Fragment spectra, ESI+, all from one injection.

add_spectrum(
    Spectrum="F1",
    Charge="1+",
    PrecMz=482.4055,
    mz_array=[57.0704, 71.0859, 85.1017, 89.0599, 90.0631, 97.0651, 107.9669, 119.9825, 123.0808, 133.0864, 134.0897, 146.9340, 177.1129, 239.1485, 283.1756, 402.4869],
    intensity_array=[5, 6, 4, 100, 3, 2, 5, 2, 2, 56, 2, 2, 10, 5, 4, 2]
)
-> Likely formula C25H52O7 ([M+NH4]+, ion C25H56NO7+). Likely class: Organooxygen compounds. RT 6.8 min.
Annotated peaks: 57.0704 C4H9+; 71.0859 C5H11+; 85.1017 C6H13+
Ranked candidates for C25H52O7 [M+NH4]+: CCCCCCCCCCCCCOCCOCCOCCOCCOCCOCCO 0.30; CC(C)CCCCCCCCCCOCCOCCOCCOCCOCCOCCO 0.11; something else 0.59

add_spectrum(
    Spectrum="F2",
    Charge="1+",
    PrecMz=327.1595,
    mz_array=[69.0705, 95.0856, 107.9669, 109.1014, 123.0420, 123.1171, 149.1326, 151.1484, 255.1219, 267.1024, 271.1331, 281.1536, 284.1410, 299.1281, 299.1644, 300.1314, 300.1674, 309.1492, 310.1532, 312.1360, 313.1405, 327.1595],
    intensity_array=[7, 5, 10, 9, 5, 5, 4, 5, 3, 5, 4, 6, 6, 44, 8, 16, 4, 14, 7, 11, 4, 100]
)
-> Likely formula C20H22O4 ([M+H]+, ion C20H23O4+). RT 6.8 min.
Annotated peaks: 69.0705 C5H9+; 95.0856 C7H11+; 109.1014 C8H13+; 123.1171 C9H15+; 149.1326 C11H17+; 267.1024 C17H15O3+ loss of C3H8O; 271.1331 C17H19O3+ loss of C3H4O; 281.1536 C19H21O2+ loss of CH2O2; 284.1410 C18H20O3+•; 299.1281 C18H19O4+ loss of C2H4; 299.1644 C19H23O3+ loss of CO; 309.1492 C20H21O3+ loss of H2O; 312.1360 C19H20O4+•; 327.1595 precursor

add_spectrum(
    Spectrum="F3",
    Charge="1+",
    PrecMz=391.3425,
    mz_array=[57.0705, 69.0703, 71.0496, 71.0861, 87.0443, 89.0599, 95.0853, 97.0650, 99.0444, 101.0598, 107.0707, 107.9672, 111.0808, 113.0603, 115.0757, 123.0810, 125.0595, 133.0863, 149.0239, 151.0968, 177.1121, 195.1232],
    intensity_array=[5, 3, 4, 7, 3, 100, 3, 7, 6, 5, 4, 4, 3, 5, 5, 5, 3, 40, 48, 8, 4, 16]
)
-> Likely formula C22H46O5 ([M+H]+, ion C22H47O5+). Likely class: Organooxygen compounds. RT 7.1 min.
Annotated peaks: 57.0705 C4H9+; 71.0861 C5H11+; 97.0650 C6H9O+; 99.0444 C5H7O2+; 101.0598 C5H9O2+; 107.0707 C4H11O3+; 113.0603 C6H9O2+; 115.0757 C6H11O2+; 151.0968 C6H15O4+; 195.1232 C8H19O5+
Ranked candidates for C22H46O5 [M+H]+: 2-[2-[2-(2-tetradecoxyethoxy)ethoxy]ethoxy]ethanol, CCCCCCCCCCCCCCOCCOCCOCCOCCO 0.49; something else 0.51

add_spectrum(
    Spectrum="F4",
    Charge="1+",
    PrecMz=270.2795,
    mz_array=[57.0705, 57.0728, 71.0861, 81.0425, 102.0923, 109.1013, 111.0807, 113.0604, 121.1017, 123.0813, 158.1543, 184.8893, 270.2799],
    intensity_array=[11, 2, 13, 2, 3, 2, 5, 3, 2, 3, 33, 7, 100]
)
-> Likely formula C17H35NO ([M+H]+, ion C17H36NO+). RT 7.1 min.
Annotated peaks: 57.0705 C4H9+; 71.0861 C5H11+; 102.0923 C5H12NO+; 109.1013 C8H13+; 111.0807 C7H11O+; 121.1017 C9H13+; 158.1543 C9H20NO+; 270.2799 precursor
Ranked candidates for C17H35NO [M+H]+: N,N-bis(2-ethylhexyl)formamide, CCCCC(CC)CN(C=O)CC(CC)CCCC 0.28; N,N-dioctylformamide, CCCCCCCCN(C=O)CCCCCCCC 0.06; N-octylnonanamide, CCCCCCCCNC(=O)CCCCCCCC 0.04; something else 0.62

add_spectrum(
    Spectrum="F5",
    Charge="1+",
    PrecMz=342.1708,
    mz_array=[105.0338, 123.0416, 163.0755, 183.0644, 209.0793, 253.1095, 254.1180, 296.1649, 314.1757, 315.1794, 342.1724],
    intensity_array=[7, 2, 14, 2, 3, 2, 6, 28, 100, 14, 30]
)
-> The ion is C20H24NO4+. RT 7.2 min.
Annotated peaks: 105.0338 C7H5O+; 163.0755 C10H11O2+; 254.1180 C16H16NO2+ loss of C4H8O2; 296.1649 C19H22NO2+ loss of CH2O2; 314.1757 C19H24NO3+ loss of CO; 342.1724 precursor

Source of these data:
Organism or sample type: Homo sapiens
Acquired on: Q Exactive
Material: tooth crown (enamel and dentin)
Treatment: peroxymonosulfate bleaching
Method: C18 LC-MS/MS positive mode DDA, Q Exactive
Project: phase 3 300 human teeth samples
Tags: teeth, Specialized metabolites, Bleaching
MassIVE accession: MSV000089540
